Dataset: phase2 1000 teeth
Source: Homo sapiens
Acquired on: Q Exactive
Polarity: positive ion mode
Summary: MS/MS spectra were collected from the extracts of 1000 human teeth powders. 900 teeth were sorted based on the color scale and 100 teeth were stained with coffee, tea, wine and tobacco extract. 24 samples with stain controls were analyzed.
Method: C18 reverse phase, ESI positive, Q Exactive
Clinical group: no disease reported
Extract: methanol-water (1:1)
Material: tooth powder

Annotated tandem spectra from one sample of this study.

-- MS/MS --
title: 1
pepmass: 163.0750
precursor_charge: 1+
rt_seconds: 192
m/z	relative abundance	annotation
163.0751	999	precursor
135.0801	141	C9H11O+ (loss of CO)
121.0645	146	C8H9O+ (loss of C2H2O)
117.0696	45	C9H9+ (loss of CH2O2)
115.0540	17	C9H7+ (loss of CH4O2)
107.0853	100	C8H11+ (loss of C2O2)
107.0489	14	C7H7O+ (loss of C3H4O)
105.0697	23	C8H9+ (loss of C2H2O2)
91.0541	37	C7H7+ (loss of C3H4O2)
79.0543	50	C6H7+ (loss of C4H4O2)
Interpretation: Ion formula C10H11O2+; adduct and structure open.

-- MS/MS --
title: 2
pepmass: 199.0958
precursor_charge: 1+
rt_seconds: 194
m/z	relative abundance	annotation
199.0959	605	precursor
181.1218	83
167.0699	165	C9H11O3+ (loss of CH4O)
157.0857	999	C8H13O3+ (loss of C2H2O)
139.0751	738	C8H11O2+ (loss of C2H4O2)
135.1163	114
111.0802	294	C7H11O+ (loss of C3H4O3)
100.0755	151
97.0647	87	C6H9O+ (loss of C4H6O3)
83.0855	142	C6H11+ (loss of C4H4O4)
Interpretation: Ion formula C10H15O4+; adduct and structure open.

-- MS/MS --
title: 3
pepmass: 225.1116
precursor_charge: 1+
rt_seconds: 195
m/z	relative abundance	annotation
165.0908	999	C10H13O2+ (loss of C2H4O2)
137.0958	189	C9H13O+ (loss of C3H4O3)
109.1010	211	C8H13+ (loss of C4H4O4)
Interpretation: Ion formula C12H17O4+; adduct and structure open.
